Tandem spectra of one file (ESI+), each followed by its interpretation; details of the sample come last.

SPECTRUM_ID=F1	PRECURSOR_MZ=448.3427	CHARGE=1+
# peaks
55.055 (int. 3) [C4H7+]
60.081 (int. 31) [C3H10N+]
67.055 (int. 17) [C5H7+]
69.070 (int. 12) [C5H9+]
79.055 (int. 9) [C6H7+]
81.070 (int. 23) [C6H9+]
83.086 (int. 4) [C6H11+]
85.028 (int. 100) [C4H5O2+]
86.032 (int. 3)
91.054 (int. 3) [C7H7+]
93.071 (int. 14) [C7H9+]
95.085 (int. 15) [C7H11+]
107.086 (int. 9) [C8H11+]
109.102 (int. 7)
117.071 (int. 3)
119.087 (int. 7)
121.102 (int. 8)
131.087 (int. 3)
133.103 (int. 9)
135.118 (int. 3)
144.104 (int. 7)
145.103 (int. 3)
147.118 (int. 3)
157.051 (int. 3)
184.076 (int. 8)
413.274 (int. 3)
431.286 (int. 3)
448.342 (int. 77) [precursor]
ID: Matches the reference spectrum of CAR 20:4: C27H45NO4, ion [M+H]+. Double-bond position and branching are not determined. RT 5.0 min.

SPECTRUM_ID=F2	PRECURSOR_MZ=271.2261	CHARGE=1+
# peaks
55.055 (int. 31) [C4H7+]
57.034 (int. 23) [C3H5O+]
57.070 (int. 69) [C4H9+]
67.054 (int. 37) [C5H7+]
69.070 (int. 85) [C5H9+]
71.049 (int. 31) [C4H7O+]
71.086 (int. 83) [C5H11+]
81.070 (int. 80) [C6H9+]
83.086 (int. 73) [C6H11+]
85.065 (int. 53) [C5H9O+]
93.070 (int. 22) [C7H9+]
95.085 (int. 98) [C7H11+]
97.101 (int. 78) [C7H13+]
99.080 (int. 67) [C6H11O+]
107.085 (int. 20) [C8H11+]
109.101 (int. 62) [C8H13+]
111.117 (int. 41) [C8H15+]
121.101 (int. 48) [C9H13+]
123.117 (int. 46) [C9H15+]
133.101 (int. 27) [C10H13+]
135.117 (int. 40) [C10H15+]
137.133 (int. 26) [C10H17+]
147.119 (int. 24)
161.133 (int. 20)
217.195 (int. 42) [C16H25+ (3 H2O lost)]
225.221 (int. 20) [C15H29O+ (CH2O2 lost)]
235.206 (int. 24) [C16H27O+ (2 H2O lost)]
271.226 (int. 100) [precursor]
ID: Composition C16H31O3+; not identified further. RT 5.2 min.

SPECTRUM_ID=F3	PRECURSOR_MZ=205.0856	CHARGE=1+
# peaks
57.070 (int. 8) [C4H9+]
115.964 (int. 11)
121.028 (int. 2)
133.975 (int. 4)
149.023 (int. 100) [C8H5O3+ (C4H8 lost)]
150.027 (int. 10)
ID: Composition C12H13O3+; not identified further. RT 5.3 min.
Candidates for C12H14O4 [M+H-H2O]+, with the chance of each: Monobutyl phthalate, CCCCOC(=O)c1ccccc1C(=O)O: 0.41; other: 0.59

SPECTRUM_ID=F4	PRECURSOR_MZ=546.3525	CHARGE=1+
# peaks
86.096 (int. 17) [C5H12N+]
104.107 (int. 100) [C5H14NO+]
105.110 (int. 6)
146.982 (int. 17) [C2H5NaO4P+]
341.305 (int. 6) [C21H41O3+]
487.279 (int. 29) [C23H45NaO7P+ (C3H9N lost)]
488.283 (int. 10)
546.353 (int. 8) [precursor]
ID: Composition C26H54NNaO7P+; not identified further. RT 5.3 min.

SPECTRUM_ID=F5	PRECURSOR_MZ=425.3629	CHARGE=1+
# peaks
55.055 (int. 6) [C4H7+]
57.070 (int. 11) [C4H9+]
67.054 (int. 8) [C5H7+]
69.070 (int. 12) [C5H9+]
71.086 (int. 11) [C5H11+]
81.070 (int. 13) [C6H9+]
83.085 (int. 11) [C6H11+]
85.029 (int. 5) [C4H5O2+]
93.070 (int. 9) [C7H9+]
95.085 (int. 16) [C7H11+]
97.101 (int. 14) [C7H13+]
107.085 (int. 8) [C8H11+]
109.101 (int. 15) [C8H13+]
111.118 (int. 5)
116.071 (int. 7)
119.087 (int. 6)
121.101 (int. 8) [C9H13+]
123.117 (int. 8) [C9H15+]
125.098 (int. 6)
135.119 (int. 6)
139.112 (int. 10) [C9H15O+]
147.117 (int. 9) [C11H15+]
161.132 (int. 8) [C12H17+]
184.076 (int. 18)
273.027 (int. 12)
389.341 (int. 100) [C26H45O2+ (2 H2O lost)]
390.344 (int. 31)
407.359 (int. 6)
ID: Likely formula C26H48O4 ([M+H]+, ion C26H49O4+). RT 5.5 min.

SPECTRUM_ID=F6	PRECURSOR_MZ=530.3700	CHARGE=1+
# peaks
57.070 (int. 21) [C4H9+]
71.086 (int. 43) [C5H11+]
73.029 (int. 100) [C3H5O2+]
81.071 (int. 10) [C6H9+]
85.101 (int. 22) [C6H13+]
86.097 (int. 11)
87.045 (int. 8) [C4H7O2+]
89.060 (int. 62)
93.071 (int. 8) [C7H9+]
95.086 (int. 12) [C7H11+]
104.107 (int. 28)
121.065 (int. 40) [C8H9O+]
133.086 (int. 40)
147.080 (int. 16) [C10H11O+]
165.091 (int. 34) [C10H13O2+]
177.115 (int. 10)
209.120 (int. 10) [C15H15N+•]
231.100 (int. 12) [C14H15O3+]
247.209 (int. 18)
289.181 (int. 9) [C18H25O3+]
291.232 (int. 23) [C19H31O2+]
307.192 (int. 11)
359.206 (int. 37) [C18H31O7+]
361.232 (int. 38)
447.355 (int. 8)
471.293 (int. 8) [C25H43O8+ (C3H9N lost)]
473.303 (int. 13)
530.364 (int. 22) [precursor]
ID: Composition C28H52NO8+; not identified further. RT 5.5 min.

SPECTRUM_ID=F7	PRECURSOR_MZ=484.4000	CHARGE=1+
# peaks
57.070 (int. 33) [C4H9+]
67.054 (int. 21) [C5H7+]
69.070 (int. 21) [C5H9+]
71.086 (int. 47) [C5H11+]
73.029 (int. 34) [C3H5O2+]
81.070 (int. 54) [C6H9+]
83.085 (int. 21) [C6H11+]
85.028 (int. 42) [C4H5O2+]
85.101 (int. 20) [C6H13+]
89.060 (int. 100)
95.085 (int. 45) [C7H11+]
97.101 (int. 22) [C7H13+]
107.085 (int. 19) [C8H11+]
109.101 (int. 33) [C8H13+]
121.065 (int. 30) [C8H9O+]
133.086 (int. 57)
135.117 (int. 21) [C10H15+]
165.091 (int. 19) [C10H13O2+]
284.178 (int. 21)
315.180 (int. 37)
389.340 (int. 24) [C26H45O2+ (C2H9NO3 lost)]
403.357 (int. 66) [C27H47O2+ (CH7NO3 lost)]
404.361 (int. 23)
413.341 (int. 79) [C28H45O2+ (H9NO3 lost)]
414.344 (int. 28)
431.352 (int. 100) [C28H47O3+ (2 H2O + NH3 lost)]
432.355 (int. 35)
449.363 (int. 21) [C28H49O4+ (H2O + NH3 lost)]
ID: Likely formula C28H50O5 ([M+NH4]+, ion C28H54NO5+). RT 5.5 min.

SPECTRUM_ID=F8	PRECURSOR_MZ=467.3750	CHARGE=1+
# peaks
57.070 (int. 33) [C4H9+]
67.055 (int. 24) [C5H7+]
69.070 (int. 21) [C5H9+]
71.086 (int. 29) [C5H11+]
81.070 (int. 46) [C6H9+]
83.085 (int. 21) [C6H11+]
93.070 (int. 19) [C7H9+]
95.085 (int. 44) [C7H11+]
97.101 (int. 15) [C7H13+]
105.070 (int. 15) [C8H9+]
107.085 (int. 17) [C8H11+]
109.101 (int. 29) [C8H13+]
119.086 (int. 20) [C9H11+]
121.101 (int. 18) [C9H13+]
123.118 (int. 17)
133.103 (int. 13)
135.117 (int. 18) [C10H15+]
161.135 (int. 15)
175.148 (int. 20) [C13H19+]
188.071 (int. 32)
263.204 (int. 14)
389.341 (int. 32) [C26H45O2+ (C2H6O3 lost)]
403.357 (int. 52) [C27H47O2+ (CH2O2 + H2O lost)]
404.361 (int. 16)
413.341 (int. 80) [C28H45O2+ (3 H2O lost)]
414.344 (int. 32)
431.352 (int. 100) [C28H47O3+ (2 H2O lost)]
432.355 (int. 37)
ID: Composition C28H51O5+; not identified further. RT 5.5 min.

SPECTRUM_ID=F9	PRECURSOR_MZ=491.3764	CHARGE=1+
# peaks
57.070 (int. 25) [C4H9+]
67.054 (int. 28) [C5H7+]
69.070 (int. 45) [C5H9+]
71.086 (int. 29) [C5H11+]
81.070 (int. 65) [C6H9+]
83.086 (int. 32) [C6H11+]
93.070 (int. 30) [C7H9+]
95.085 (int. 51) [C7H11+]
97.101 (int. 25) [C7H13+]
105.070 (int. 20) [C8H9+]
107.085 (int. 29) [C8H11+]
109.101 (int. 36) [C8H13+]
119.085 (int. 27) [C9H11+]
121.101 (int. 28) [C9H13+]
123.117 (int. 20) [C9H15+]
131.085 (int. 21) [C10H11+]
133.101 (int. 29) [C10H13+]
135.117 (int. 20) [C10H15+]
145.101 (int. 22) [C11H13+]
161.132 (int. 20) [C12H17+]
175.148 (int. 18) [C13H19+]
211.094 (int. 38)
439.358 (int. 21)
447.349 (int. 18) [C28H47O4+ (C2H4O lost)]
457.368 (int. 24)
473.364 (int. 25) [C30H49O4+ (H2O lost)]
475.379 (int. 18)
491.375 (int. 100) [precursor]
ID: Composition C30H51O5+; not identified further. RT 5.6 min.

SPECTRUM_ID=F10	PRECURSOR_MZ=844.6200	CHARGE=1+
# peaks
55.055 (int. 4)
57.034 (int. 4) [C3H5O+]
57.070 (int. 12) [C4H9+]
60.082 (int. 3)
67.055 (int. 3)
69.070 (int. 10) [C5H9+]
71.074 (int. 3)
71.086 (int. 9) [C5H11+]
81.071 (int. 3)
83.085 (int. 8) [C6H11+]
85.101 (int. 5) [C6H13+]
86.096 (int. 40) [C5H12N+]
95.085 (int. 4)
97.101 (int. 9) [C7H13+]
125.000 (int. 4)
146.982 (int. 38) [C2H5NaO4P+]
184.050 (int. 3)
184.073 (int. 100)
185.077 (int. 5)
447.356 (int. 2)
785.542 (int. 4) [C45H79NaO7P+ (C3H9N lost)]
ID: Composition C48H88NNaO7P+; not identified further. Another ion of the same compound would help confirm this. RT 5.6 min.

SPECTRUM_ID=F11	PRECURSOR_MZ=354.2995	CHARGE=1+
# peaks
55.055 (int. 3)
57.070 (int. 7) [C4H9+]
67.054 (int. 3)
69.070 (int. 8) [C5H9+]
70.065 (int. 55) [C4H8N+]
71.069 (int. 2)
71.086 (int. 6) [C5H11+]
72.081 (int. 13) [C4H10N+]
81.070 (int. 6) [C6H9+]
83.086 (int. 9) [C6H11+]
85.101 (int. 3)
95.085 (int. 9) [C7H11+]
97.101 (int. 8) [C7H13+]
109.101 (int. 8) [C8H13+]
111.117 (int. 4)
116.071 (int. 100) [C5H10NO2+]
117.074 (int. 7)
118.086 (int. 11) [C5H12NO2+]
121.101 (int. 3)
123.117 (int. 3)
310.309 (int. 3)
354.299 (int. 9) [precursor]
ID: Composition C21H40NO3+; not identified further. RT 5.6 min.

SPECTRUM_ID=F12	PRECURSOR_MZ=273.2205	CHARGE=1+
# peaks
69.070 (int. 2) [C5H9+]
81.071 (int. 1) [C6H9+]
95.085 (int. 2) [C7H11+]
97.065 (int. 5) [C6H9O+]
107.087 (int. 2) [C8H11+]
109.101 (int. 2) [C8H13+]
111.080 (int. 3) [C7H11O+]
119.087 (int. 1)
121.065 (int. 2) [C8H9O+]
121.103 (int. 2)
123.082 (int. 1)
133.103 (int. 1)
135.080 (int. 5) [C9H11O+]
145.101 (int. 3) [C11H13+]
149.096 (int. 2) [C10H13O+]
150.104 (int. 2) [C10H14O+•]
163.112 (int. 2) [C11H15O+]
163.150 (int. 1)
175.150 (int. 1)
177.166 (int. 1)
189.166 (int. 1)
199.151 (int. 1)
201.164 (int. 10) [C15H21+ (C4H8O lost)]
202.170 (int. 2)
217.161 (int. 1)
256.267 (int. 1)
258.198 (int. 4) [C18H26O+•]
273.220 (int. 100) [precursor]
ID: Likely formula C19H28O ([M+H]+, ion C19H29O+). RT 5.6 min.

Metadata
Species: Homo sapiens
Mass spectrometer: Q Exactive
Preparation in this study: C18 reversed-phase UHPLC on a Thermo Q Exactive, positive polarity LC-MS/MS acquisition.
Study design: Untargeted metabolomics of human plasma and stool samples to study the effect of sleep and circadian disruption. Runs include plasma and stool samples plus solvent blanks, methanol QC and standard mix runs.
Material: blood plasma
Method: C18 RP-UHPLC, positive mode, Q Exactive
Title: ONR HumanStudy
